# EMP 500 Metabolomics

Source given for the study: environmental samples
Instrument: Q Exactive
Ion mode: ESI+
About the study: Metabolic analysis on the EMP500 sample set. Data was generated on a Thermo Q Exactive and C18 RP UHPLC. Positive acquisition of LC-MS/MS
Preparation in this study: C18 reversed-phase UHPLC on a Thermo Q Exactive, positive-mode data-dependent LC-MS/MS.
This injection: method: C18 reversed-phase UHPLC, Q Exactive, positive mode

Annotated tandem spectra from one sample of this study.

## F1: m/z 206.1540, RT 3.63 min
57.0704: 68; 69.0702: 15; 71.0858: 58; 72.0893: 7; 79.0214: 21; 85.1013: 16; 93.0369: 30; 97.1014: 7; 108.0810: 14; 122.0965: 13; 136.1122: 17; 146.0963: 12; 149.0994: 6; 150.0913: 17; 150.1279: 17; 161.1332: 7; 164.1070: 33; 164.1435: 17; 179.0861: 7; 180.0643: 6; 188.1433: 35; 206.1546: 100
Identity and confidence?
Ion formula C13H20NO+; adduct and structure open.
Fragment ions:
  57.0704 C4H9+
  69.0702 C5H9+
  71.0858 C5H11+
  85.1013 C6H13+
  97.1014 C7H13+
  108.0810 C7H10N+ (C6H10O lost)
  122.0965 C8H12N+ (C5H8O lost)
  136.1122 C9H14N+ (C4H6O lost)
  146.0963 C10H12N+ (C3H8O lost)
  150.0913 C9H12NO+ (C4H8 lost)
  150.1279 C10H16N+ (C3H4O lost)
  161.1332 C12H17+ (CH3NO lost)
  164.1070 C10H14NO+ (C3H6 lost)
  164.1435 C11H18N+ (C2H2O lost)
  188.1433 C13H18N+ (H2O lost)
  206.1546 C13H20NO+ precursor

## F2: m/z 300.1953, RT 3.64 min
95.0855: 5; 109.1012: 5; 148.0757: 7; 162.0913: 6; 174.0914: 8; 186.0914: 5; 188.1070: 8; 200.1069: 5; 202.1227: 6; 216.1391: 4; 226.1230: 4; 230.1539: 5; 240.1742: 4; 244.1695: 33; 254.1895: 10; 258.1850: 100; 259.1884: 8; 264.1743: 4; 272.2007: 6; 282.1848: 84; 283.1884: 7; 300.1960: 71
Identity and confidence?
Tentative composition C19H26NO2+.
Fragment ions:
  95.0855 C7H11+
  109.1012 C8H13+
  148.0757 C9H10NO+
  162.0913 C10H12NO+
  174.0914 C11H12NO+
  186.0914 C12H12NO+
  188.1070 C12H14NO+
  200.1069 C13H14NO+
  202.1227 C13H16NO+ (C6H10O lost)
  216.1391 C14H18NO+ (C5H8O lost)
  230.1539 C15H20NO+ (C4H6O lost)
  240.1742 C17H22N+ (C2H4O2 lost)
  244.1695 C16H22NO+ (C3H4O lost)
  254.1895 C18H24N+ (CH2O2 lost)
  258.1850 C17H24NO+ (C2H2O lost)
  264.1743 C19H22N+ (2 H2O lost)
  272.2007 C18H26NO+ (CO lost)
  282.1848 C19H24NO+ (H2O lost)
  300.1960 C19H26NO2+ precursor

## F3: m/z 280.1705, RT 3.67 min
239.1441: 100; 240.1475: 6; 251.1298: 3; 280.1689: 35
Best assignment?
Tentative composition C19H22NO+.
Fragment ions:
  239.1441 C17H19O+ (C2H3N lost)
  280.1689 C19H22NO+ precursor

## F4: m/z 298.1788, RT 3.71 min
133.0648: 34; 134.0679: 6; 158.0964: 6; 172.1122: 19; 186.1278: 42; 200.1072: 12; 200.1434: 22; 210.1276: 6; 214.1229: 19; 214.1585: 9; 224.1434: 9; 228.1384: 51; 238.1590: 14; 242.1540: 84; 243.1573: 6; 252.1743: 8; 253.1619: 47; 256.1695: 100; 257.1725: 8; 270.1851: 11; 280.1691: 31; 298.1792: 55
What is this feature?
Ion formula C17H25NNaO2+; adduct and structure open. Another ion of the same compound would help confirm this.
Fragment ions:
  133.0648 C9H9O+
  158.0964 C11H12N+
  172.1122 C12H14N+
  186.1278 C13H16N+
  200.1072 C13H14NO+ (C4H11NaO lost)
  200.1434 C14H18N+ (C3H7NaO2 lost)
  210.1276 C15H16N+ (C2H9NaO2 lost)
  214.1229 C14H16NO+ (C3H9NaO lost)
  214.1585 C15H20N+ (C2H5NaO2 lost)
  224.1434 C16H18N+ (CH7NaO2 lost)
  228.1384 C15H18NO+ (C2H7NaO lost)
  238.1590 C17H20N+ (H5NaO2 lost)
  242.1540 C16H20NO+ (CH5NaO lost)
  256.1695 C17H22NO+ (H3NaO lost)
  298.1792 C17H25NNaO2+ precursor

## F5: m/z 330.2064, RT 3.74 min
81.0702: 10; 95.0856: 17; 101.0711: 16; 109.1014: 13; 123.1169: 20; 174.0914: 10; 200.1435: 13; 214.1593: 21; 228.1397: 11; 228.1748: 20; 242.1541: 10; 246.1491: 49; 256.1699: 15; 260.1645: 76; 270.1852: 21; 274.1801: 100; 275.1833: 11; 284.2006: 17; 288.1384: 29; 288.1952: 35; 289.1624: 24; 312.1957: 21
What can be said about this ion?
Ion formula C20H28NO3+; adduct and structure open.
Fragment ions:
  81.0702 C6H9+
  95.0856 C7H11+
  109.1014 C8H13+
  123.1169 C9H15+
  174.0914 C11H12NO+
  200.1435 C14H18N+
  214.1593 C15H20N+
  228.1397 C15H18NO+
  228.1748 C16H22N+
  242.1541 C16H20NO+ (C4H8O2 lost)
  246.1491 C15H20NO2+ (C5H8O lost)
  256.1699 C17H22NO+ (C3H6O2 lost)
  260.1645 C16H22NO2+ (C4H6O lost)
  270.1852 C18H24NO+ (C2H4O2 lost)
  274.1801 C17H24NO2+ (C3H4O lost)
  284.2006 C19H26NO+ (CH2O2 lost)
  288.1952 C18H26NO2+ (C2H2O lost)
  312.1957 C20H26NO2+ (H2O lost)

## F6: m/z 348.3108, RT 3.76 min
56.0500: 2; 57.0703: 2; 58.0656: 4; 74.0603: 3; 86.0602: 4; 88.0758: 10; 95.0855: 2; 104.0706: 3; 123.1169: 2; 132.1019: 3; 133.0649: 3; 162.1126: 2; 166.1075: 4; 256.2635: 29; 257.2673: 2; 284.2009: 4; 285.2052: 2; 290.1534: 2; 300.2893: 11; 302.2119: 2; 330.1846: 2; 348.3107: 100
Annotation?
Ion formula C19H42NO4+; adduct and structure open.
Fragment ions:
  56.0500 C3H6N+
  57.0703 C4H9+
  58.0656 C3H8N+
  74.0603 C3H8NO+
  86.0602 C4H8NO+
  88.0758 C4H10NO+
  95.0855 C7H11+
  104.0706 C4H10NO2+
  123.1169 C9H15+
  132.1019 C6H14NO2+
  162.1126 C7H16NO3+
  166.1075 C6H16NO4+
  256.2635 C16H34NO+ (C3H8O3 lost)
  300.2893 C18H38NO2+ (CH4O2 lost)
  348.3107 C19H42NO4+ precursor

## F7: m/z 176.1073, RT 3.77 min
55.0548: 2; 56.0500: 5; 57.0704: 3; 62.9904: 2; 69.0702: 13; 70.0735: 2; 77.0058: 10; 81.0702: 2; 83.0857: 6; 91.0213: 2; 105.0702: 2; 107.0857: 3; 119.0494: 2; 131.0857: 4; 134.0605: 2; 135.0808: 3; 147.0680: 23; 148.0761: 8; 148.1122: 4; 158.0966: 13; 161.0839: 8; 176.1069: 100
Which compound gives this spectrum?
Ion formula C11H14NO+; adduct and structure open.
Fragment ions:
  55.0548 C4H7+
  56.0500 C3H6N+
  57.0704 C4H9+
  69.0702 C5H9+
  81.0702 C6H9+ (C5H5NO lost)
  83.0857 C6H11+ (C5H3NO lost)
  105.0702 C8H9+ (C3H5NO lost)
  107.0857 C8H11+ (C3H3NO lost)
  119.0494 C8H7O+ (C3H7N lost)
  131.0857 C10H11+ (CH3NO lost)
  134.0605 C8H8NO+ (C3H6 lost)
  135.0808 C9H11O+ (C2H3N lost)
  147.0680 C9H9NO+•
  148.0761 C9H10NO+ (C2H4 lost)
  148.1122 C10H14N+ (CO lost)
  158.0966 C11H12N+ (H2O lost)
  161.0839 C10H11NO+•
  176.1069 C11H14NO+ precursor

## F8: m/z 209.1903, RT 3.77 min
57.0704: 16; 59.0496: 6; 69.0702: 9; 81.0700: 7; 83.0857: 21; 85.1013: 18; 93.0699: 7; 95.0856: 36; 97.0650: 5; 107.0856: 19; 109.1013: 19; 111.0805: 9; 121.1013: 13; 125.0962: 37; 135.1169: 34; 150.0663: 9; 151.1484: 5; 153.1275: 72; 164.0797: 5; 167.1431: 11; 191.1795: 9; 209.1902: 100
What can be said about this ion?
Ion formula C14H25O+; adduct and structure open.
Fragment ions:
  57.0704 C4H9+
  59.0496 C3H7O+
  69.0702 C5H9+
  81.0700 C6H9+
  83.0857 C6H11+
  85.1013 C6H13+
  93.0699 C7H9+
  95.0856 C7H11+
  97.0650 C6H9O+
  107.0856 C8H11+
  109.1013 C8H13+
  111.0805 C7H11O+ (C7H14 lost)
  121.1013 C9H13+ (C5H12O lost)
  125.0962 C8H13O+ (C6H12 lost)
  135.1169 C10H15+ (C4H10O lost)
  151.1484 C11H19+ (C3H6O lost)
  153.1275 C10H17O+ (C4H8 lost)
  167.1431 C11H19O+ (C3H6 lost)
  191.1795 C14H23+ (H2O lost)
  209.1902 C14H25O+ precursor
Candidates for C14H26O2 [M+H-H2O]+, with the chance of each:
  2,4,7,9-Tetramethyl-5-decyne-4,7-diol, CC(C)CC(C)(O)C#CC(C)(O)CC(C)C, p=30%
  not listed, p=70%
